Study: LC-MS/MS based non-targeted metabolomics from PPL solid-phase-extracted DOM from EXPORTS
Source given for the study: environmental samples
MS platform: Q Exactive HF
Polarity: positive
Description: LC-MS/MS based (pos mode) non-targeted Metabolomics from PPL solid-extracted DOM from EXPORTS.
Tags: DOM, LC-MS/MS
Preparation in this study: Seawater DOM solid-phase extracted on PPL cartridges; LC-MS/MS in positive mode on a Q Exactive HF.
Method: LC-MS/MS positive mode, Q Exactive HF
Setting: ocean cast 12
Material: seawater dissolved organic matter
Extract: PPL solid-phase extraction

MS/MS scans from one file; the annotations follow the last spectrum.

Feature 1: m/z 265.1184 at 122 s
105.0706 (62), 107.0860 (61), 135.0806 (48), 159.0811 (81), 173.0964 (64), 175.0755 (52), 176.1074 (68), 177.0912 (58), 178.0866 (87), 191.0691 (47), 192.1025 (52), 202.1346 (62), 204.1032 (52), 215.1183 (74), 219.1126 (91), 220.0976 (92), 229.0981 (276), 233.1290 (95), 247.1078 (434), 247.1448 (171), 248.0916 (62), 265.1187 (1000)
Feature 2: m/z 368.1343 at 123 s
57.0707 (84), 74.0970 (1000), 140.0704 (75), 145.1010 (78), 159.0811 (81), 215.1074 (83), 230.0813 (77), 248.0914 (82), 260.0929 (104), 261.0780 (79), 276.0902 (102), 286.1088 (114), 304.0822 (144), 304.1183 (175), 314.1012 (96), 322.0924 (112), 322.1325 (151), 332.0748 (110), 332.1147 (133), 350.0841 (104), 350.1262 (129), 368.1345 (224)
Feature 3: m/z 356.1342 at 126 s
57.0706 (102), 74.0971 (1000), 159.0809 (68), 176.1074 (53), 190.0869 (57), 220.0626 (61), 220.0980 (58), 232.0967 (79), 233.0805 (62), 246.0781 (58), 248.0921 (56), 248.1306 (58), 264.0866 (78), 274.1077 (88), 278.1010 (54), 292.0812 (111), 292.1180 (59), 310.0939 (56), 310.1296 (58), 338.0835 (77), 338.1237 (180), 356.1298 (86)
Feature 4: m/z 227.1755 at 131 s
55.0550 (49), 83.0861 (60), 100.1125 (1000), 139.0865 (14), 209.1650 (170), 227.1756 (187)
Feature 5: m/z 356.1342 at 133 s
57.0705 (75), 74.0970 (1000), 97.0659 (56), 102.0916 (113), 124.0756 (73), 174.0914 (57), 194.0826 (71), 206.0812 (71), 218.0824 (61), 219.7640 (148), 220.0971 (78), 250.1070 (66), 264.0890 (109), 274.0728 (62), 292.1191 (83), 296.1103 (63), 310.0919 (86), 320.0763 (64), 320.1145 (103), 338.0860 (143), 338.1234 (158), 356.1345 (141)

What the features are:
1 (265.1184): The ion is C13H17N2O4+.
Peak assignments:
  265.1187 C13H17N2O4+ (precursor)
  247.1078 C13H15N2O3+ (loss of H2O)
  229.0981 C13H13N2O2+ (loss of 2 H2O)
  220.0976 C12H14NO3+ (loss of CH3NO)
  204.1032 C12H14NO2+ (loss of CH3NO2)
  192.1025 C11H14NO2+ (loss of C2H3NO2)
  178.0866 C10H12NO2+ (loss of C3H5NO2)
  177.0912 C11H13O2+ (loss of C2H4N2O2)
  176.1074 C11H14NO+ (loss of C2H3NO3)
  175.0755 C11H11O2+ (loss of C2H6N2O2)
  173.0964 C12H13O+ (loss of CH4N2O3)
  159.0811 C11H11O+ (loss of C2H6N2O3)
  135.0806 C9H11O+ (loss of C4H6N2O3)
  107.0860 C8H11+ (loss of C5H6N2O4)
  105.0706 C8H9+ (loss of C5H8N2O4)
2 (368.1343): Tentative composition C17H22NO8+. This ion alone may not settle the call.
Peak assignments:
  368.1345 C17H22NO8+ (precursor)
  332.1147 C17H18NO6+ (loss of 2 H2O)
  322.0924 C15H16NO7+ (loss of C2H6O)
  304.1183 C16H18NO5+ (loss of CH2O2 + H2O)
  304.0822 C15H14NO6+ (loss of C2H8O2)
  286.1088 C16H16NO4+ (loss of CH6O4)
  260.0929 C14H14NO4+ (loss of C3H8O4)
  230.0813 C13H12NO3+ (loss of C4H10O5)
  215.1074 C14H15O2+ (loss of C3H7NO6)
  159.0811 C11H11O+
  145.1010 C11H13+
  57.0707 C4H9+
3 (356.1342): The ion is C16H22NO8+. Estimated probability 0.94.
Peak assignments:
  338.1237 C16H20NO7+ (loss of H2O)
  310.1296 C15H20NO6+ (loss of CH2O2)
  310.0939 C14H16NO7+ (loss of C2H6O)
  274.1077 C15H16NO4+ (loss of CH6O4)
  264.0866 C13H14NO5+ (loss of C3H8O3)
  248.0921 C13H14NO4+ (loss of C3H8O4)
  232.0967 C13H14NO3+ (loss of C3H8O5)
  220.0980 C12H14NO3+ (loss of C4H8O5)
  190.0869 C11H12NO2+ (loss of C5H10O6)
  176.1074 C11H14NO+ (loss of C5H8O7)
  159.0809 C11H11O+ (loss of C5H11NO7)
  74.0971 C4H12N+
  57.0706 C4H9+
4 (227.1755): The ion is C12H23N2O2+.
Peak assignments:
  227.1756 C12H23N2O2+ (precursor)
  209.1650 C12H21N2O+ (loss of H2O)
  100.1125 C6H14N+ (loss of C6H9NO2)
  83.0861 C6H11+ (loss of C6H12N2O2)
  55.0550 C4H7+ (loss of C8H16N2O2)
5 (356.1342): The ion is C16H22NO8+. Estimated probability 0.94.
Peak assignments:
  356.1345 C16H22NO8+ (precursor)
  320.1145 C16H18NO6+ (loss of 2 H2O)
  292.1191 C15H18NO5+ (loss of CH2O2 + H2O)
  274.0728 C14H12NO5+ (loss of C2H10O3)
  220.0971 C12H14NO3+ (loss of C4H8O5)
  218.0824 C12H12NO3+ (loss of C4H10O5)
  206.0812 C11H12NO3+ (loss of C5H10O5)
  194.0826 C10H12NO3+ (loss of C6H10O5)
  174.0914 C11H12NO+ (loss of C5H10O7)
  124.0756 C7H10NO+
  102.0916 C5H12NO+
  97.0659 C6H9O+
  74.0970 C4H12N+
  57.0705 C4H9+
